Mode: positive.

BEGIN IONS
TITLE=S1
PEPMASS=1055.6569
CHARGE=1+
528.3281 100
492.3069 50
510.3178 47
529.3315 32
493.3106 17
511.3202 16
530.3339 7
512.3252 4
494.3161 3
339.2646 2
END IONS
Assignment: [2M+H]+ of C28H49NO6S; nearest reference OC1CCC2(C)C(C1)CC(O)C1C2CCC2(C)C(C(C)CCC(=O)NCC(C)(C)S(=O)(=O)O)CCC12, or a close isomer. Eluted at 6.5 min.
Annotated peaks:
339.2646: C19H35N2O3+

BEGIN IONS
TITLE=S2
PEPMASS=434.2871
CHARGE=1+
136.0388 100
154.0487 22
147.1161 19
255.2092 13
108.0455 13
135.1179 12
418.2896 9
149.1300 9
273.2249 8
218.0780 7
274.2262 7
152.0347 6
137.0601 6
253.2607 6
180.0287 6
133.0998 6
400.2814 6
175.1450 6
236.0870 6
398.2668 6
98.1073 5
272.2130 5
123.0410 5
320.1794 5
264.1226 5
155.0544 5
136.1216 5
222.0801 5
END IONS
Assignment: Composition C25H40NO5+; not identified further. Eluted at 7.6 min.
Annotated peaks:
133.0998: C10H13+
136.0388: C7H6NO2+
137.0601: C8H9O2+
147.1161: C11H15+
152.0347: C7H6NO3+
154.0487: C7H8NO3+
180.0287: C8H6NO4+
255.2092: C19H27+
264.1226: C14H18NO4+
398.2668: C25H36NO3+ loss of 2 H2O
Chance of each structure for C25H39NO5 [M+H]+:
3-Nitrobenzyl 3-oxooctadecanoate, CCCCCCCCCCCCCCCC(=O)CC(=O)OCc1cccc([N+](=O)[O-])c1 0.13
none of these 0.87

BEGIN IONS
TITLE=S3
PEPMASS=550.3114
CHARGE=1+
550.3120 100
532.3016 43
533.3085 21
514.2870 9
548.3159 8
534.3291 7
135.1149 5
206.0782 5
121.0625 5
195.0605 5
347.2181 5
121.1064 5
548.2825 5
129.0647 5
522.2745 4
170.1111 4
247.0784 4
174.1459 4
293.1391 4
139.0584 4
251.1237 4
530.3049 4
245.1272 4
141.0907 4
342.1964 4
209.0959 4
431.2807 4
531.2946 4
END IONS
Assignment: Ion C31H45NNaO6+, likely [M+Na]+ of C31H45NO6; structure open. Another ion of the same compound would help confirm this. Eluted at 6.1 min.
Annotated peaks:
121.0625: C6H10NaO+
141.0907: C8H13O2+
206.0782: C9H13NNaO3+
209.0959: C15H13O+
251.1237: C12H20NaO4+
347.2181: C19H32NaO4+
532.3016: C31H43NNaO5+ loss of H2O
533.3085: C31H44NNaO5+•
550.3120: precursor

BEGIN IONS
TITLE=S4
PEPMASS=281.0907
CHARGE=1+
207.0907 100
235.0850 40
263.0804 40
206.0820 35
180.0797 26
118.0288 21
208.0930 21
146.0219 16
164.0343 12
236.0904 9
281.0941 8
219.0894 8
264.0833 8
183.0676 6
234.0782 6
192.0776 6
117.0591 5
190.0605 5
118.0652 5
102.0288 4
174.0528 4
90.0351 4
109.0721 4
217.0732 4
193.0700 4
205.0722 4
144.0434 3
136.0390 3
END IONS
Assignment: Ion C16H13N2O3+, likely [M+H]+ of C16H12N2O3; structure open. Eluted at 3.8 min.
Annotated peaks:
118.0288: C7H4NO+
118.0652: C8H8N+
164.0343: C8H6NO3+
180.0797: C13H10N+
207.0907: C14H11N2+ loss of C2H2O3
235.0850: C15H11N2O+ loss of CH2O2
263.0804: C16H11N2O2+ loss of H2O
281.0941: precursor
Chance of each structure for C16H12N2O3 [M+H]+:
2-hydroxy-5-(1H-indol-3-ylmethylideneamino)benzoic acid, O=C(O)c1cc(N=Cc2c[nH]c3ccccc23)ccc1O 0.28
O=C1C2Nc3ccccc3C2=Nc2ccccc2C1(O)O 0.05
none of these 0.67

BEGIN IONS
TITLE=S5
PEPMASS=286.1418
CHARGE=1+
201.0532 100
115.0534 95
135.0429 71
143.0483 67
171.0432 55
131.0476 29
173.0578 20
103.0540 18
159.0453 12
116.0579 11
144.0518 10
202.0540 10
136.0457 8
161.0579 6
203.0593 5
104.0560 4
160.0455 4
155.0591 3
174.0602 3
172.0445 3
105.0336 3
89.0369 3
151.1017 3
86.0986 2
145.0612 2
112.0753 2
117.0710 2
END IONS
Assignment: [M+H]+ of Piperine (C17H19NO3); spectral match. O=C(C=CC=Cc1ccc2c(c1)OCO2)N1CCCCC1. Eluted at 5.9 min.
Annotated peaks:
103.0540: C8H7+
105.0336: C7H5O+
112.0753: C6H10NO+ (piece *C(=O)N1CCCCC1)
115.0534: C9H7+
135.0429: C8H7O2+
143.0483: C10H7O+
171.0432: C11H7O2+
201.0532: C12H9O3+ (piece *C(=O)C=CC=Cc1ccc2c(c1)OCO2)

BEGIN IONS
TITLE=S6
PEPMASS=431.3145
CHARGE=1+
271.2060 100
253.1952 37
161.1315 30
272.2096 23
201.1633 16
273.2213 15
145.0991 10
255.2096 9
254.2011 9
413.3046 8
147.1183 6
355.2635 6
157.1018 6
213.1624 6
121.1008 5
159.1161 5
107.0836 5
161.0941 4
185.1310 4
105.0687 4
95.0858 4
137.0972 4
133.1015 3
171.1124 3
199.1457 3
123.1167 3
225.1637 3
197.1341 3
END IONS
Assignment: Ion C27H43O4+, likely [M+H]+ of C27H42O4; structure open. Likely class: Steroids and steroid derivatives. Eluted at 7.1 min.
Annotated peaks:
95.0858: C7H11+
105.0687: C8H9+
121.1008: C9H13+
159.1161: C12H15+
161.1315: C12H17+
185.1310: C14H17+
201.1633: C15H21+
213.1624: C16H21+
253.1952: C19H25+
255.2096: C19H27+
271.2060: C19H27O+
273.2213: C19H29O+
355.2635: C24H35O2+ loss of C3H8O2
413.3046: C27H41O3+ loss of H2O

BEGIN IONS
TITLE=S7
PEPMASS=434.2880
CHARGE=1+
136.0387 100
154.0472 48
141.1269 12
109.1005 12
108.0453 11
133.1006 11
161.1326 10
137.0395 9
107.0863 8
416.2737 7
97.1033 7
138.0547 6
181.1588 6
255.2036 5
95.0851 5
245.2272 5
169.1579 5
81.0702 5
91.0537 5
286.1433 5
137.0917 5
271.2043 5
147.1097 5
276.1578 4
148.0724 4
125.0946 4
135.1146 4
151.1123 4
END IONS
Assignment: Ion C25H40NO5+, likely [M+H]+ of C25H39NO5; structure open. Eluted at 7.7 min.
Annotated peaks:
81.0702: C6H9+
91.0537: C7H7+
95.0851: C7H11+
109.1005: C8H13+
133.1006: C10H13+
136.0387: C7H6NO2+
138.0547: C7H8NO2+
141.1269: C9H17O+
161.1326: C12H17+
169.1579: C11H21O+
181.1588: C12H21O+
271.2043: C19H27O+
276.1578: C16H22NO3+

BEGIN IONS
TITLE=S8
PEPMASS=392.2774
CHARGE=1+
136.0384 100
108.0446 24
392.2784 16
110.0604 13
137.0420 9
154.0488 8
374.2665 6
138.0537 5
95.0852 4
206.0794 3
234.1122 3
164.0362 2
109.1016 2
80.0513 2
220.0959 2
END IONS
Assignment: Composition C23H38NO4+; not identified further. Eluted at 8.7 min.
Annotated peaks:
108.0446: C6H6NO+
110.0604: C6H8NO+
136.0384: C7H6NO2+
138.0537: C7H8NO2+
154.0488: C7H8NO3+
374.2665: C23H36NO3+ loss of H2O
392.2784: precursor

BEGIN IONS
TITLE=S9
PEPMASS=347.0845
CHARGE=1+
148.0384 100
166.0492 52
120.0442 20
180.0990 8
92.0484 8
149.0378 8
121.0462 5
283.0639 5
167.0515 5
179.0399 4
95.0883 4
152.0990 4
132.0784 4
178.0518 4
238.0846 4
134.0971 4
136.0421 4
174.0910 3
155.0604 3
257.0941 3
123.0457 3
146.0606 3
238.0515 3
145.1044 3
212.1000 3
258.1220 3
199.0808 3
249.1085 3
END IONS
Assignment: Ion C16H15N2O7+, likely [M+H]+ of C16H14N2O7; structure open. Eluted at 3.8 min.
Annotated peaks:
92.0484: C6H6N+
120.0442: C7H6NO+
148.0384: C8H6NO2+
166.0492: C8H8NO3+

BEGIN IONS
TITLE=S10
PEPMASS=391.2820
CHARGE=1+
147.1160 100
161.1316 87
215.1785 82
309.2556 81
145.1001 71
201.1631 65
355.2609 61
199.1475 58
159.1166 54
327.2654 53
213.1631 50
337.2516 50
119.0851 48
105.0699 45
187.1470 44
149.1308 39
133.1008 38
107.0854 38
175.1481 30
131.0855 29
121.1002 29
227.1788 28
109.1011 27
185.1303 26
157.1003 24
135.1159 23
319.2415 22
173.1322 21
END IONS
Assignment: Neutral formula C24H38O4 ([M+H]+); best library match 12-Ketolithocholic acid, SMILES CC12C(=O)CC3C(CCC4CC(O)CCC43C)C1CCC2C(C)CCC(=O)O. Eluted at 5.7 min.
Annotated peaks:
105.0699: C8H9+
107.0854: C8H11+
109.1011: C8H13+
119.0851: C9H11+
121.1002: C9H13+
131.0855: C10H11+
133.1008: C10H13+
135.1159: C10H15+
145.1001: C11H13+
147.1160: C11H15+
157.1003: C12H13+
159.1166: C12H15+
161.1316: C12H17+
173.1322: C13H17+
175.1481: C13H19+
187.1470: C14H19+
199.1475: C15H19+
201.1631: C15H21+
213.1631: C16H21+
215.1785: C16H23+
227.1788: C17H23+
309.2556: C23H33+ loss of CH6O4
319.2415: C24H31+ loss of H8O4
337.2516: C24H33O+ loss of 3 H2O
355.2609: C24H35O2+ loss of 2 H2O

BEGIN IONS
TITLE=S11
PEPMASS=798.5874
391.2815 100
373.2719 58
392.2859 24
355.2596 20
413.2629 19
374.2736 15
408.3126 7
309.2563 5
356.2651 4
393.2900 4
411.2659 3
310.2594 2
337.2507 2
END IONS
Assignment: Unassigned. Eluted at 5.9 min.

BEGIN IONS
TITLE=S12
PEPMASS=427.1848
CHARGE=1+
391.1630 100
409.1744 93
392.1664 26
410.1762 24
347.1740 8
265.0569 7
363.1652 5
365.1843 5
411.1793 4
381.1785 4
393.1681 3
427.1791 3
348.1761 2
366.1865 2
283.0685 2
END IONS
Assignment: Ion C23H27N2O6+, likely [M+H]+ of C23H26N2O6; structure open. Likely class: Diazanaphthalenes. Eluted at 5.0 min.
Annotated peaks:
347.1740: C22H23N2O2+ loss of CH4O4
365.1843: C22H25N2O3+ loss of CH2O3
381.1785: C22H25N2O4+ loss of CH2O2
391.1630: C23H23N2O4+ loss of 2 H2O
409.1744: C23H25N2O5+ loss of H2O

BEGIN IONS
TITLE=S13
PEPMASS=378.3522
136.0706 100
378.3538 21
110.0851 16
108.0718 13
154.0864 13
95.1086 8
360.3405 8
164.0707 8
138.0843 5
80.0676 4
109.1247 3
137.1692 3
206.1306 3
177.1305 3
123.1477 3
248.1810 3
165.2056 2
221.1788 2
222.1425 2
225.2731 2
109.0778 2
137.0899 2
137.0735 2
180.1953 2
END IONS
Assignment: Unknown. Eluted at 8.3 min.

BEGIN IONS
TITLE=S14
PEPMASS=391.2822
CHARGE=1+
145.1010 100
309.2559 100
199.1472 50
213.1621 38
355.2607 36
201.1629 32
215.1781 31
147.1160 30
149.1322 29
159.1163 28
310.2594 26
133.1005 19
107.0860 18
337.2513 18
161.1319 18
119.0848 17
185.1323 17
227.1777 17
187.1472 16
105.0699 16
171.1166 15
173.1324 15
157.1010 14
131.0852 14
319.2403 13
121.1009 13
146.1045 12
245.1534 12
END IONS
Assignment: Putatively 12-Ketolithocholic acid (C24H38O4, [M+H]+): C1CC2C3CCC4CC(O)CCC4(C)C3CC(=O)C2(C)C1C(C)CCC(=O)O Possibly an in-source product of S11. Eluted at 5.9 min.
Annotated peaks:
105.0699: C8H9+
107.0860: C8H11+
119.0848: C9H11+
121.1009: C9H13+
131.0852: C10H11+
133.1005: C10H13+
145.1010: C11H13+
147.1160: C11H15+
149.1322: C11H17+
157.1010: C12H13+
159.1163: C12H15+
161.1319: C12H17+
171.1166: C13H15+
173.1324: C13H17+
185.1323: C14H17+
187.1472: C14H19+
199.1472: C15H19+
201.1629: C15H21+
215.1781: C16H23+
245.1534: C16H21O2+
309.2559: C23H33+ loss of CH6O4
319.2403: C24H31+ loss of H8O4
337.2513: C24H33O+ loss of 3 H2O
355.2607: C24H35O2+ loss of 2 H2O

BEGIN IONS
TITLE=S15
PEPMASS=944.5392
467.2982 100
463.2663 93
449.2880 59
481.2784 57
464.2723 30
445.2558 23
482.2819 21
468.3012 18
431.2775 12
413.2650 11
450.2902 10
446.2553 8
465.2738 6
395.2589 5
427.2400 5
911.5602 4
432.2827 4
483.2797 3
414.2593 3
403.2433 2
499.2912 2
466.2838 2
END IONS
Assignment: No confident match or formula. Eluted at 4.6 min.

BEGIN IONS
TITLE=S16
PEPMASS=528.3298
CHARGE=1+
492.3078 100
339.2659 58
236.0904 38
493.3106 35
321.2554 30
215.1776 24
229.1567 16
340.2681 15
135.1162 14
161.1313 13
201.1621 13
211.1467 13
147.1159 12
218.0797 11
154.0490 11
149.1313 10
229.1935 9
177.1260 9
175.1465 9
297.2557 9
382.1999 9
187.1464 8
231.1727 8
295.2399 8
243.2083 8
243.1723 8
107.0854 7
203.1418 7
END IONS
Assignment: Ion C31H46NO6+, likely [M+H]+ of C31H45NO6; structure open. Eluted at 6.5 min.
Annotated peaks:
107.0854: C8H11+
135.1162: C10H15+
147.1159: C11H15+
149.1313: C11H17+
154.0490: C7H8NO3+
161.1313: C12H17+
177.1260: C12H17O+
203.1418: C14H19O+
211.1467: C16H19+
218.0797: C12H12NO3+
229.1935: C17H25+
231.1727: C16H23O+
236.0904: C12H14NO4+
297.2557: C22H33+
339.2659: C24H35O+
382.1999: C23H28NO4+
492.3078: C31H42NO4+ loss of 2 H2O
Chance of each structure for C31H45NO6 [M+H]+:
CC(CCC(=O)Nc1ccc(O)c(C(=O)O)c1)C1CCC2C3CCC4CC(O)CCC4(C)C3CC(O)C12C (in silico) 0.18
CC(CCC(=O)Nc1ccc(O)c(C(=O)O)c1)C1CCC2C3C(O)CC4CC(O)CCC4(C)C3CCC12C 0.06
none of these 0.76

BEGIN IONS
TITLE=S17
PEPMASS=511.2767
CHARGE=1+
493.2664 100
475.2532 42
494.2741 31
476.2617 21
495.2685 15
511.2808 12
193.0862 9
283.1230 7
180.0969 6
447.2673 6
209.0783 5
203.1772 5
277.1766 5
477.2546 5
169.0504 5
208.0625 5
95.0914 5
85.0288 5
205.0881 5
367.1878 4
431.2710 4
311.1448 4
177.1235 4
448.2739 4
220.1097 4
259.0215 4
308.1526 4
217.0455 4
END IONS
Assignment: Ion C29H39N2O6+, likely [M+H]+ of C29H38N2O6; structure open. Eluted at 6.9 min.
Annotated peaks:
85.0288: C4H5O2+
177.1235: C7H17N2O3+
193.0862: C11H13O3+
217.0455: C7H9N2O6+
493.2664: C29H37N2O5+ loss of H2O
494.2741: C29H38N2O5+•
511.2808: precursor
Chance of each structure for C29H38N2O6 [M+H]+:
Maltophilin, CCC1CC2CC3C4CC=CC(=O)NCCC(O)C5NC(=O)C(=C(O)C=CC4CC(=O)C3C2C1C)C5=O 0.39
none of these 0.61

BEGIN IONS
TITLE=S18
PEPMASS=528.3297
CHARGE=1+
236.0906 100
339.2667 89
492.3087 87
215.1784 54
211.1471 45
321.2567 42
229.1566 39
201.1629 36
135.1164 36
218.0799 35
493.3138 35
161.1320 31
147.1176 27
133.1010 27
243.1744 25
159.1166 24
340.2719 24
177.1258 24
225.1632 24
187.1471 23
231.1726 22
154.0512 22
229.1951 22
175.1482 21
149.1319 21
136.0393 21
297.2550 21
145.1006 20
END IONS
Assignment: Ion C31H46NO6+, likely [M+H]+ of C31H45NO6; structure open. Likely class: Steroids and steroid derivatives. Eluted at 6.1 min.
Annotated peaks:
133.1010: C10H13+
135.1164: C10H15+
136.0393: C7H6NO2+
145.1006: C11H13+
149.1319: C11H17+
159.1166: C12H15+
161.1320: C12H17+
175.1482: C13H19+
187.1471: C14H19+
201.1629: C15H21+
211.1471: C16H19+
215.1784: C16H23+
218.0799: C12H12NO3+
225.1632: C17H21+
229.1951: C17H25+
236.0906: C12H14NO4+
243.1744: C17H23O+
321.2567: C24H33+
339.2667: C24H35O+
492.3087: C31H42NO4+ loss of 2 H2O
Chance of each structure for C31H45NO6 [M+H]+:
CC(CCC(=O)Nc1ccc(O)c(C(=O)O)c1)C1CCC2C3CCC4CC(O)CCC4(C)C3CC(O)C12C (in silico) 0.18
CC(CCC(=O)Nc1ccc(O)c(C(=O)O)c1)C1CCC2C3C(O)CC4CC(O)CCC4(C)C3CCC12C 0.06
none of these 0.76

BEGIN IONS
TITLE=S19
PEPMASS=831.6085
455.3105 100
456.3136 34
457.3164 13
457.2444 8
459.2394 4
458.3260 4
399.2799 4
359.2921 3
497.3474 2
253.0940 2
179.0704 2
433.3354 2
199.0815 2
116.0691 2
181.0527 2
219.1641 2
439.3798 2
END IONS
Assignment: No annotation. Eluted at 7.3 min.

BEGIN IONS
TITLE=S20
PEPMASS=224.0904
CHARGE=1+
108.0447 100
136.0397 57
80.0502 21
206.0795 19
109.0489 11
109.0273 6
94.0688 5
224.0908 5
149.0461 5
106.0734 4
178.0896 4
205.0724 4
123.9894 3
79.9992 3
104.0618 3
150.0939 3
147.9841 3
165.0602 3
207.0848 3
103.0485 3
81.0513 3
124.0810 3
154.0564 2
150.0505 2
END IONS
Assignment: Ion C11H14NO4+, likely [M+H]+ of C11H13NO4; structure open. Likely class: Benzene and substituted derivatives. Eluted at 3.8 min.
Annotated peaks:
80.0502: C5H6N+
108.0447: C6H6NO+
109.0273: C6H5O2+
136.0397: C7H6NO2+ loss of C4H8O2
224.0908: precursor
Chance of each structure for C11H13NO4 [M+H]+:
5-(butanoylamino)-2-hydroxybenzoic acid, CCCC(=O)Nc1ccc(O)c(C(=O)O)c1 0.48
2-hydroxy-5-(2-methylpropanoylamino)benzoic acid, CC(C)C(=O)Nc1ccc(O)c(C(=O)O)c1 0.06
none of these 0.46

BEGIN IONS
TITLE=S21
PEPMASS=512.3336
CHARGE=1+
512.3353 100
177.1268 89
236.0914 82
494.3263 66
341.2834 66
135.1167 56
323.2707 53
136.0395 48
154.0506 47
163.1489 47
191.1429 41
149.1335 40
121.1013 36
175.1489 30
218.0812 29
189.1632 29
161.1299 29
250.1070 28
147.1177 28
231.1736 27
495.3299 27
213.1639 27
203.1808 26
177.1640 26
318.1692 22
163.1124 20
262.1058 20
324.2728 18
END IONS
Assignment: Ion C31H46NO5+, likely [M+H]+ of C31H45NO5; structure open. Likely class: Steroids and steroid derivatives. Eluted at 7.2 min.
Annotated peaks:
121.1013: C9H13+
135.1167: C10H15+
136.0395: C7H6NO2+
177.1268: C12H17O+
177.1640: C13H21+
189.1632: C14H21+
191.1429: C13H19O+
213.1639: C16H21+
218.0812: C12H12NO3+
231.1736: C16H23O+
236.0914: C12H14NO4+
250.1070: C13H16NO4+
262.1058: C14H16NO4+
318.1692: C18H24NO4+
341.2834: C24H37O+
494.3263: C31H44NO4+ loss of H2O
512.3353: precursor
Chance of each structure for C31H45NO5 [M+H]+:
CC(CCC(=O)Nc1ccc(O)c(C(=O)O)c1)C1CCC2C3CCC4CC(O)CCC4(C)C3CCC12C (in silico) 0.20
CC(CCC(=O)Nc1ccc(O)c(C(=O)O)c1)C1CCC2C3C(O)CC4CCCCC4(C)C3CCC12C 0.05
none of these 0.75

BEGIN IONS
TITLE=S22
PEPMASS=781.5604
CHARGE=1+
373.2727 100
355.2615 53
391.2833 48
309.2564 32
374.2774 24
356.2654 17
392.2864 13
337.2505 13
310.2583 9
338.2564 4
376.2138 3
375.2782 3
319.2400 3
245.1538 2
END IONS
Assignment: Composition C48H77O8+; not identified further. Eluted at 5.9 min.
Annotated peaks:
309.2564: C23H33+
337.2505: C24H33O+
355.2615: C24H35O2+
373.2727: C24H37O3+
391.2833: C24H39O4+

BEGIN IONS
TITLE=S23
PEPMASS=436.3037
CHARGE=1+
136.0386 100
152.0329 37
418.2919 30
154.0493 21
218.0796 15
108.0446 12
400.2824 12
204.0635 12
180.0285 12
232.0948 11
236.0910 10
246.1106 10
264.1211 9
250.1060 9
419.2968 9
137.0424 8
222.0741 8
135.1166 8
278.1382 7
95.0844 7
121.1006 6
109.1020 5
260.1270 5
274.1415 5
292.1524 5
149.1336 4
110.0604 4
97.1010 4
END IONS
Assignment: Ion C25H42NO5+, likely [M+H]+ of C25H41NO5; structure open. Eluted at 7.5 min.
Annotated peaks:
95.0844: C7H11+
97.1010: C7H13+
108.0446: C6H6NO+
110.0604: C6H8NO+
121.1006: C9H13+
135.1166: C10H15+
136.0386: C7H6NO2+
152.0329: C7H6NO3+
154.0493: C7H8NO3+
180.0285: C8H6NO4+
218.0796: C12H12NO3+
236.0910: C12H14NO4+
250.1060: C13H16NO4+
278.1382: C15H20NO4+
292.1524: C16H22NO4+
400.2824: C25H38NO3+ loss of 2 H2O
Chance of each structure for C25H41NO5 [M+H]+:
CCCCCCC(O)CCCCCCCCCCC(=O)Nc1ccc(O)c(C(=O)O)c1 (in silico) 0.21
none of these 0.79

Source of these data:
The study covers: Homo sapiens, Bacteria
Acquired on: Orbitrap Fusion
Preparation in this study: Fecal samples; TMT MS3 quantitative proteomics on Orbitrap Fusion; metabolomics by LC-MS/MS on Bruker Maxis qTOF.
Title: UC Severity Multiomics MSV000082094
Repository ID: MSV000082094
